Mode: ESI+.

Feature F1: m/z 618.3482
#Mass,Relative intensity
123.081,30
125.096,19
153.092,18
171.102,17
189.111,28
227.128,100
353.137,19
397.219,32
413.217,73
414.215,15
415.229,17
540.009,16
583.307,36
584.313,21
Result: Ion C30H52NO12+, likely [M+NH4]+ of C30H48O12; structure open. Confidence 0.91. Eluted at 306 s.
Peak formulas, by exact mass: 123.081 = C8H11O+; 125.096 = C8H13O+; 171.102 = C9H15O3+; 189.111 = C9H17O4+; 227.128 = C12H19O4+; 413.217 = C21H33O8+; 414.215 = C20H32NO8+

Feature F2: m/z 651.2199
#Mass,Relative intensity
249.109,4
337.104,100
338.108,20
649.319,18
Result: The ion is C36H36NaO10+. Confidence 0.98. Eluted at 323 s.
Peak formulas, by exact mass: 337.104 = C18H18NaO5+

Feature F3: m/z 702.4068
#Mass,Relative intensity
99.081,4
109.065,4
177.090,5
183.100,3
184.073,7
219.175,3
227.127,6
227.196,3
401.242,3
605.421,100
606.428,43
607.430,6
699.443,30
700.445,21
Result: The ion is C30H65NNaO13S+. Another ion of the same compound would help confirm this. Confidence 0.91. Eluted at 356 s.
Peak formulas, by exact mass: 99.081 = C6H11O+; 227.127 = C12H19O4+; 605.421 = C30H62NaO10+ (loss of H3NO3S)

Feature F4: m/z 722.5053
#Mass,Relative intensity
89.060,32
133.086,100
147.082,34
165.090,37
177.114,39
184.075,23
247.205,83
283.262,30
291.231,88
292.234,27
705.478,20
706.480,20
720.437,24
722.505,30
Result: Ion C37H72NO12+, likely [M+NH4]+ of C37H68O12; structure open. Confidence 0.99. Eluted at 381 s.
Ranked candidates for C37H68O12 [M+NH4]+: CCCCCCCCCc1ccc(OCCOCCOCCOCCOCCOCCOCCOCCOCCOCCOCCO)cc1: 49%; CCC(C)CCC(CC)c1ccc(OCCOCCOCCOCCOCCOCCOCCOCCOCCOCCOCCO)cc1: 7%; CCCCCCC(C)(C)c1ccc(OCCOCCOCCOCCOCCOCCOCCOCCOCCOCCOCCO)cc1: 4%; none of these: 40%
Peak formulas, by exact mass: 89.060 = C4H9O2+; 133.086 = C6H13O3+; 165.090 = C10H13O2+; 247.205 = C17H27O+; 291.231 = C19H31O2+; 705.478 = C37H69O12+ (loss of NH3); 722.505 = precursor

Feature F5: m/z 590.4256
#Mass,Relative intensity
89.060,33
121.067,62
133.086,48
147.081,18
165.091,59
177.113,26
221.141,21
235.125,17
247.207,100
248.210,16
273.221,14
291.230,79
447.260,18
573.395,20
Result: The ion is C31H60NO9+. Confidence 0.99. Eluted at 383 s.
Peak formulas, by exact mass: 147.081 = C10H11O+; 165.091 = C10H13O2+; 247.207 = C17H27O+; 273.221 = C19H29O+; 291.230 = C19H31O2+; 447.260 = C22H39O9+

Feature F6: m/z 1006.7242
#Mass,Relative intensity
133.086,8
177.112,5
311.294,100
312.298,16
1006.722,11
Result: Ion C50H104NO18+, likely [M+NH4]+ of C50H100O18; structure open. Confidence 0.92. Eluted at 473 s.
Ranked candidates for C50H100O18 [M+NH4]+: CCCCCCCCCCCCCCCCCC(=O)OCCOCCOCCOCCOCCOCCOCCOCCOCCOCCOCCOCCOCCOCCOCCOCCO (in silico): 21%; none of these: 79%
Peak formulas, by exact mass: 133.086 = C6H13O3+; 177.112 = C8H17O4+; 1006.722 = precursor

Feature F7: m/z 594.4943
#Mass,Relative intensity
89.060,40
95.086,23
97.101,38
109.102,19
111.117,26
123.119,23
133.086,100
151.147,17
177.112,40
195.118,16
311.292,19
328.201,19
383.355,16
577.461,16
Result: Ion C32H68NO8+, likely [M+NH4]+ of C32H64O8; structure open. Confidence 0.94. Eluted at 477 s.
Ranked candidates for C32H64O8 [M+NH4]+: CCCCCCCCC=CCCCCCCCCOCCOCCOCCOCCOCCOCCOCCO: 38%; none of these: 62%
Peak formulas, by exact mass: 95.086 = C7H11+; 97.101 = C7H13+; 109.102 = C8H13+; 111.117 = C8H15+; 151.147 = C11H19+; 195.118 = C15H15+

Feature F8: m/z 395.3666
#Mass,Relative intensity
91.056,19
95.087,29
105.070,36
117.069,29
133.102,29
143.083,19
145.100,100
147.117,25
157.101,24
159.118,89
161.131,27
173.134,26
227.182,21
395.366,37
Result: The ion is C29H47+. Likely class: Steroids and steroid derivatives. Confidence 0.96. Eluted at 503 s.
Ranked candidates: Ikshusterol, CCC(CCC(C)C1CCC2C3C(O)C=C4CC(O)CCC4(C)C3CCC12C)C(C)C as [M+H-2H2O]+: 18%; CCC(C=CC(C)C1CCC2C3CC=C4C=CCCC4(C)C3CCC12C)C(C)C as [M+H]+: 5%; CC(C)C(C)CCC(C)C1(C)CCC2C3C(O)C=C4CC(O)CCC4(C)C3CCC21C as [M+H-2H2O]+: 4%; none of these: 73%
Peak formulas, by exact mass: 105.070 = C8H9+; 117.069 = C9H9+; 133.102 = C10H13+; 145.100 = C11H13+; 147.117 = C11H15+; 157.101 = C12H13+; 395.366 = precursor

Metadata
Sample origin: Homo sapiens
Instrument: maXis
Time: lab visit
Material: hand skin swab
Clinical group: transplant recipients, chronic illness
Method: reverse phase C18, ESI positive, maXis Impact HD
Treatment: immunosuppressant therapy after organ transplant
Extract: methanol 100%
Side: Left
Dataset: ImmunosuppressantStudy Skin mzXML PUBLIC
